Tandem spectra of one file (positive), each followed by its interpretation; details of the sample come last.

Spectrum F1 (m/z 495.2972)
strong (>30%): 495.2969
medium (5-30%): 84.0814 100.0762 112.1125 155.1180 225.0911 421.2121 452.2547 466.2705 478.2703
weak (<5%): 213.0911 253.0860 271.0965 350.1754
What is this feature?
Assigned ions: 478.2703 C28H36N3O4+, 466.2705 C27H36N3O4+, 452.2547 C26H34N3O4+, 155.1180 C8H15N2O+, 112.1125 C7H14N+, 100.0762 C5H10NO+. Likely formula C28H38N4O4 ([M+H]+, ion C28H39N4O4+). Likely class: Macrolactams. Confidence 0.99. Retention time: 3.3 min.
Candidates for C28H38N4O4 [M+H]+, with the chance of each: O=C1CC2NCCCNCCCCN(CCCN1)C(=O)CCc1ccc(O)c(c1)Oc1ccc2cc1 (in silico), p=0.18; something else, p=0.82

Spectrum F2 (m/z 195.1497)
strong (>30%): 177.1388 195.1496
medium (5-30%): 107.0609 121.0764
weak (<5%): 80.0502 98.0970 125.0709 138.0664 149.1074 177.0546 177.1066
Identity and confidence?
Main product ions: 177.1388 C11H17N2+, 121.0764 C7H9N2+, 107.0609 C6H7N2+. Ion formula C11H19N2O+; adduct and structure open. Likely class: Pyridines and derivatives. Confidence 0.96. Retention time: 3.3 min.

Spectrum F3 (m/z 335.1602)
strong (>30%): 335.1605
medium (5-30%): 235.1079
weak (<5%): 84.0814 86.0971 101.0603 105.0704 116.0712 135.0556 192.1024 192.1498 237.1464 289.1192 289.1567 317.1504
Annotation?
Assigned ions: 235.1079 C12H15N2O3+, 135.0556 C7H7N2O+, 101.0603 C5H9O2+, 84.0814 C5H10N+. Likely formula C17H22N2O5 ([M+H]+, ion C17H23N2O5+). Confidence 0.82. Retention time: 3.4 min.

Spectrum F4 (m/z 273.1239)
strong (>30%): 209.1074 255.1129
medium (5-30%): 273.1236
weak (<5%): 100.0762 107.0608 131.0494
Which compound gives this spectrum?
Fragments: 255.1129 C15H15N2O2+, 209.1074 C14H13N2+. Likely formula C15H16N2O3 ([M+H]+, ion C15H17N2O3+). Confidence 0.96. Retention time: 3.4 min.

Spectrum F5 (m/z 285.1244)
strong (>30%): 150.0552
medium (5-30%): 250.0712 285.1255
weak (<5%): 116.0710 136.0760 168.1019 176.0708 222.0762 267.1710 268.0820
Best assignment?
Ion formula C16H17N2O3+; adduct and structure open. Confidence 0.99. Retention time: 3.4 min.

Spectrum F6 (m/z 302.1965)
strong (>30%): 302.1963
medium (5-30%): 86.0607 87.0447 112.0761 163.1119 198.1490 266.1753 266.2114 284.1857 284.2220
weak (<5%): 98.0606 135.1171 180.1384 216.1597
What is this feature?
Fragments: 284.1857 C15H26NO4+, 266.1753 C15H24NO3+, 198.1490 C11H20NO2+, 163.1119 C11H15O+, 87.0447 C4H7O2+, 86.0607 C4H8NO+. Likely formula C15H27NO5 ([M+H]+, ion C15H28NO5+). Confidence 0.91. Retention time: 3.4 min.

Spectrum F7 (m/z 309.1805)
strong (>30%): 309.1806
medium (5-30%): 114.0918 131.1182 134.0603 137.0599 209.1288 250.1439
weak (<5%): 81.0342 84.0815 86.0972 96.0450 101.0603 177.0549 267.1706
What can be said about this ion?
Fragments: 209.1288 C11H17N2O2+, 134.0603 C8H8NO+, 131.1182 C6H15N2O+, 114.0918 C6H12NO+. Likely formula C16H24N2O4 ([M+H]+, ion C16H25N2O4+). Confidence 0.91. Retention time: 3.4 min.
Candidates for C16H24N2O4 [M+H]+, with the chance of each: COc1cc(CCC(=O)NCCCCNC(C)=O)ccc1O (in silico), p=0.18; something else, p=0.82

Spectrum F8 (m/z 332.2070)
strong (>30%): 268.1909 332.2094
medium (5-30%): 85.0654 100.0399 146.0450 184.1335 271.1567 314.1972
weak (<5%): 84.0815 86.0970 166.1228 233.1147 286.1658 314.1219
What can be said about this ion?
Assigned ions: 314.1972 C16H28NO5+, 268.1909 C15H26NO3+, 184.1335 C10H18NO2+, 146.0450 C5H8NO4+. Likely formula C16H29NO6 ([M+H]+, ion C16H30NO6+). Confidence 0.97. Retention time: 3.5 min.

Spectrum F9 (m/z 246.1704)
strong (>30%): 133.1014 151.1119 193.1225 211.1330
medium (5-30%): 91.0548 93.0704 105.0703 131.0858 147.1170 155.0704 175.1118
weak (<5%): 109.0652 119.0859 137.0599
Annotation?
Fragments: 211.1330 C12H19O3+, 193.1225 C12H17O2+, 175.1118 C12H15O+, 151.1119 C10H15O+, 147.1170 C11H15+, 133.1014 C10H13+. Likely formula C12H20O4 ([M+NH4]+, ion C12H24NO4+). Confidence 0.99. Retention time: 3.5 min.
Candidates for C12H20O4 [M+NH4]+, with the chance of each: 11-hydroxy-9,10-dihydrojasmonic acid, CC(O)CCCC1C(=O)CCC1CC(=O)O, p=0.19; 12-hydroxy-9,10-dihydrojasmonic acid, O=C(O)CC1CCC(=O)C1CCCCCO, p=0.03; something else, p=0.78

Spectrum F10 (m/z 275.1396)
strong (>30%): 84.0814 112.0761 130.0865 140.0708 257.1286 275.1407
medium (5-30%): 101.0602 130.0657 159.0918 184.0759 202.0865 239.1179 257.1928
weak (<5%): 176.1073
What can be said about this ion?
Peaks explained: 257.1286 C15H17N2O2+, 202.0865 C12H12NO2+, 140.0708 C7H10NO2+, 130.0865 C6H12NO2+, 112.0761 C6H10NO+, 84.0814 C5H10N+. Likely formula C15H18N2O3 ([M+H]+, ion C15H19N2O3+). Confidence 0.89. Retention time: 3.5 min.

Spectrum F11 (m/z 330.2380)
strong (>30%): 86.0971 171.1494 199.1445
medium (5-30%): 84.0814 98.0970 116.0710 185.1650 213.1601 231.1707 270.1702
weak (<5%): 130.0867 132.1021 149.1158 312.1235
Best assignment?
Fragments: 270.1702 C14H24NO4+, 199.1445 C10H19N2O2+, 171.1494 C9H19N2O+, 86.0971 C5H12N+. Likely formula C16H31N3O4 ([M+H]+, ion C16H32N3O4+). Confidence 0.99. Retention time: 3.5 min.

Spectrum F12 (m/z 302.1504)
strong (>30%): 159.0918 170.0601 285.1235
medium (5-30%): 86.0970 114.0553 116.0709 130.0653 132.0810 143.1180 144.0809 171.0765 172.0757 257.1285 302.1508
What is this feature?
Losses: H3N (ammonia) to 285.1235, CH3NO (formamide (or NH3 + CO)) to 257.1285. Diagnostic: 159.0918 tryptophan immonium. [M+H]+ of C16H19N3O3. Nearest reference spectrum trp-pro, NC(Cc1c[nH]c2ccccc12)C(=O)N1CCCC1C(=O)O; the fit is partial, so an isomer is as likely. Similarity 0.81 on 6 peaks. Retention time: 3.5 min.

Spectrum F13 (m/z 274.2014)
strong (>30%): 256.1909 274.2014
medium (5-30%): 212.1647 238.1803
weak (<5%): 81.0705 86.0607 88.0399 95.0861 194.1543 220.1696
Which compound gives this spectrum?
Assigned ions: 256.1909 C14H26NO3+, 238.1803 C14H24NO2+. Likely formula C14H27NO4 ([M+H]+, ion C14H28NO4+). Confidence 0.95. Retention time: 3.5 min.

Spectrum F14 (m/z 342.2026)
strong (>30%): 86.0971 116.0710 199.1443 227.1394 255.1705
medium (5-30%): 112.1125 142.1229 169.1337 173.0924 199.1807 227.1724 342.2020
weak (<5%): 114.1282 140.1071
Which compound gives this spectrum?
Main product ions: 199.1443 C10H19N2O2+, 116.0710 C5H10NO2+. Likely formula C16H27N3O5 ([M+H]+, ion C16H28N3O5+). Confidence 0.77. Retention time: 3.5 min.

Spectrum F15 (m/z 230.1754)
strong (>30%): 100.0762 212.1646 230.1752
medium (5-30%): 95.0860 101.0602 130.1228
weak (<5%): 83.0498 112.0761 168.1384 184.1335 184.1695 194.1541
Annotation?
Assigned ions: 212.1646 C12H22NO2+, 194.1541 C12H20NO+, 130.1228 C7H16NO+, 101.0602 C5H9O2+, 100.0762 C5H10NO+, 95.0860 C7H11+. Ion formula C12H24NO3+; adduct and structure open. Confidence 1.00. Retention time: 3.5 min.

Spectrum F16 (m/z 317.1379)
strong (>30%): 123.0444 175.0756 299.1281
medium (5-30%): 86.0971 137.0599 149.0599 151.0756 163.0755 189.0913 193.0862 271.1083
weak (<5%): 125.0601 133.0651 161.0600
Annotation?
Main product ions: 299.1281 C18H19O4+, 175.0756 C11H11O2+, 163.0755 C10H11O2+, 149.0599 C9H9O2+, 137.0599 C8H9O2+, 123.0444 C7H7O2+. Ion formula C18H21O5+; adduct and structure open. Confidence 1.00. Retention time: 3.6 min.

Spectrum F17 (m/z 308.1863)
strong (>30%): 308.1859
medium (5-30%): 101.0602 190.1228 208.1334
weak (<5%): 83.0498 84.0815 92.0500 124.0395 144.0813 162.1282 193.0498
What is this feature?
Assigned ions: 208.1334 C12H18NO2+, 193.0498 C10H9O4+, 190.1228 C12H16NO+, 101.0602 C5H9O2+, 83.0498 C5H7O+. Best ion formula, uncertain: C17H26NO4+. Confidence 0.77. Retention time: 3.6 min.

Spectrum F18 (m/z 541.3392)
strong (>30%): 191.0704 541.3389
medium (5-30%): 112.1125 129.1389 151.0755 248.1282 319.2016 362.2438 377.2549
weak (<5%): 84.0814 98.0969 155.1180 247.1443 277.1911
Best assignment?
Assigned ions: 377.2549 C20H33N4O3+, 362.2438 C20H32N3O3+, 248.1282 C14H18NO3+, 191.0704 C11H11O3+, 129.1389 C7H17N2+, 112.1125 C7H14N+. Likely formula C30H44N4O5 ([M+H]+, ion C30H45N4O5+). Confidence 0.90. Retention time: 3.6 min.

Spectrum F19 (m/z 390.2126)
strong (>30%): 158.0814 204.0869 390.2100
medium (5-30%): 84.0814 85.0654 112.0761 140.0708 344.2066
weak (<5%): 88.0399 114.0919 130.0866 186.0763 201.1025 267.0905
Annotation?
Peaks explained: 204.0869 C8H14NO5+, 158.0814 C7H12NO3+, 112.0761 C6H10NO+, 85.0654 C5H9O+. Ion formula C18H32NO8+; adduct and structure open. Likely class: Carboxylic acids and derivatives. Confidence 0.99. Retention time: 3.6 min.

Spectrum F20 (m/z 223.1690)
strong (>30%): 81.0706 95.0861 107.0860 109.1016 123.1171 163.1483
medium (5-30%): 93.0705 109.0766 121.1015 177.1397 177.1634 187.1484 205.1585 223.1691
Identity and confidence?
Fragment formulas: 109.1016 C8H13+, 107.0860 C8H11+, 95.0861 C7H11+, 81.0706 C6H9+. Ion formula C14H23O2+; adduct and structure open. Confidence 1.00. Retention time: 3.6 min.

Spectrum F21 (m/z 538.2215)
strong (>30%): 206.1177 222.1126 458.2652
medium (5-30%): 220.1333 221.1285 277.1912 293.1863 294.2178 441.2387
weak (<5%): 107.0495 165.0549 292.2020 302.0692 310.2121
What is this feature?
Fragment formulas: 458.2652 C25H36N3O5+, 294.2178 C16H28N3O2+, 222.1126 C12H16NO3+, 206.1177 C12H16NO2+. Likely formula C25H35N3O8S ([M+H]+, ion C25H36N3O8S+). Confidence 0.91. Retention time: 3.6 min.

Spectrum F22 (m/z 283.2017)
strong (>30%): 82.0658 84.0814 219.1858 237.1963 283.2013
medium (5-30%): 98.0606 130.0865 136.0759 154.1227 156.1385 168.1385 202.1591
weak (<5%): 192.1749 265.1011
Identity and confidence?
Peaks explained: 237.1963 C14H25N2O+, 84.0814 C5H10N+, 82.0658 C5H8N+. Ion formula C15H27N2O3+; adduct and structure open. Likely class: Carboxylic acids and derivatives. Confidence 0.96. Retention time: 3.6 min.

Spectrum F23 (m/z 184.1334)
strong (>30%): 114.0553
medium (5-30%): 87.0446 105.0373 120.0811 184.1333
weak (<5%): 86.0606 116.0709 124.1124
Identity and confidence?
Main product ions: 120.0811 C8H10N+, 114.0553 C5H8NO2+, 87.0446 C4H7O2+. Ion formula C10H18NO2+; adduct and structure open. Confidence 1.00. Retention time: 3.6 min.

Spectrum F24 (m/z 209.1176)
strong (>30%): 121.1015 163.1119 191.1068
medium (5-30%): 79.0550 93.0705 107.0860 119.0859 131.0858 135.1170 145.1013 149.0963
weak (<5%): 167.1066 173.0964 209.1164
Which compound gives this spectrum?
Fragment formulas: 191.1068 C12H15O2+, 163.1119 C11H15O+. Ion formula C12H17O3+; adduct and structure open. Confidence 1.00. Retention time: 3.7 min.

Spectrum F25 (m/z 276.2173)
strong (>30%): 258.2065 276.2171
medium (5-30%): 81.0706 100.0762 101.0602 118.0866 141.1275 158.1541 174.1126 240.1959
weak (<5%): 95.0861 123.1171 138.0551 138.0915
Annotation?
Fragments: 258.2065 C14H28NO3+, 240.1959 C14H26NO2+, 174.1126 C8H16NO3+, 141.1275 C9H17O+, 101.0602 C5H9O2+, 81.0706 C6H9+. Likely formula C14H29NO4 ([M+H]+, ion C14H30NO4+). Confidence 0.83. Retention time: 3.7 min.

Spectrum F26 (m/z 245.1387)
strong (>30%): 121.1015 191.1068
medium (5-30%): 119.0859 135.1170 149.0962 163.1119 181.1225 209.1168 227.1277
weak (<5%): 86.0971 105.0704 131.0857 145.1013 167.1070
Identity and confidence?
Fragments: 191.1068 C12H15O2+, 163.1119 C11H15O+, 121.1015 C9H13+. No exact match. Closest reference: Hydroxysebacic acid, O=C(O)CCCCCCC(O)CC(=O)O ([M+H]+ 219.1227), shifted by +26.0157 (+C2H2). Formula C12H20O5, [M+H]+. The scaffold is a hypothesis. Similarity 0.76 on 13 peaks. Retention time: 3.7 min.

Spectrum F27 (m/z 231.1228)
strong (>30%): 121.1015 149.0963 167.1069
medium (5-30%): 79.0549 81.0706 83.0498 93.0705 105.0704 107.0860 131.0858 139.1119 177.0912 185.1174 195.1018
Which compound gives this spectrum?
Fragments: 167.1069 C10H15O2+, 121.1015 C9H13+. Likely formula C11H18O5 ([M+H]+, ion C11H19O5+). Confidence 0.74. Retention time: 3.7 min.

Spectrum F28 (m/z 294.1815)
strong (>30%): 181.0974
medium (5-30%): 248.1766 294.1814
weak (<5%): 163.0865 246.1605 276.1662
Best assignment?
Likely formula C15H23N3O3 ([M+H]+, ion C15H24N3O3+). Confidence 0.86. Retention time: 3.7 min.

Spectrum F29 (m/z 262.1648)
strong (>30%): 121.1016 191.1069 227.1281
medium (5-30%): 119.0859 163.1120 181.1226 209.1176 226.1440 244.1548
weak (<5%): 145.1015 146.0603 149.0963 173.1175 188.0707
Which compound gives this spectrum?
Assigned ions: 227.1281 C12H19O4+, 209.1176 C12H17O3+, 191.1069 C12H15O2+, 181.1226 C11H17O2+, 163.1120 C11H15O+, 121.1016 C9H13+. Ion formula C12H24NO5+; adduct and structure open. Confidence 1.00. Retention time: 3.7 min.

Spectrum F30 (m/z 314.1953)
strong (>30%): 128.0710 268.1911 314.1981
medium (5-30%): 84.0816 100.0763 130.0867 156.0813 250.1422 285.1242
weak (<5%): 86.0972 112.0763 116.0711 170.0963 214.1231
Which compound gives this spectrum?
Main product ions: 268.1911 C15H26NO3+, 156.0813 C11H10N+, 130.0867 C6H12NO2+, 128.0710 C6H10NO2+, 100.0763 C5H10NO+, 84.0816 C5H10N+. Ion formula C16H28NO5+; adduct and structure open. Confidence 0.98. Retention time: 3.8 min.

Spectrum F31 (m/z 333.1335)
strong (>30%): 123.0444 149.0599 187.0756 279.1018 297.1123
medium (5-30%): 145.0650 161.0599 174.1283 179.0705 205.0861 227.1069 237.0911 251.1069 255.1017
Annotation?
Fragments: 297.1123 C18H17O4+, 279.1018 C18H15O3+, 149.0599 C9H9O2+, 123.0444 C7H7O2+. Ion formula C18H21O6+; adduct and structure open. Confidence 1.00. Retention time: 3.8 min.

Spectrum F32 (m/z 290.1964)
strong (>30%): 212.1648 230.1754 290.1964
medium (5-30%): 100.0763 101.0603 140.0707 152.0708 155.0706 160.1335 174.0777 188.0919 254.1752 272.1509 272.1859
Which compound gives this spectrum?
Assigned ions: 272.1859 C14H26NO4+, 230.1754 C12H24NO3+, 212.1648 C12H22NO2+, 160.1335 C8H18NO2+, 101.0603 C5H9O2+, 100.0763 C5H10NO+. Likely formula C14H27NO5 ([M+H]+, ion C14H28NO5+). Confidence 0.89. Retention time: 3.8 min.

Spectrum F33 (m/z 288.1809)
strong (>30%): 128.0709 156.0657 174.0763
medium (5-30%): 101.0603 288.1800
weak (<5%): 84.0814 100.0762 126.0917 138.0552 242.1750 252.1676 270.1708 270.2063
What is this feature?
Peaks explained: 174.0763 C7H12NO4+, 156.0657 C7H10NO3+, 128.0709 C6H10NO2+, 101.0603 C5H9O2+. Likely formula C14H25NO5 ([M+H]+, ion C14H26NO5+). Likely class: Carboxylic acids and derivatives. Confidence 0.90. Retention time: 3.8 min.

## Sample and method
Species: Mus musculus
Instrument: Q Exactive
Preparation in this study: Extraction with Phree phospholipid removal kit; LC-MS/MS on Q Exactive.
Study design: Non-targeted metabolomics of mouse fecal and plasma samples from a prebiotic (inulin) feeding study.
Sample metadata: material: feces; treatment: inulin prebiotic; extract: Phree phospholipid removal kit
Title: Plasma and Fecal Samples
Tags: metabolomics, plasma
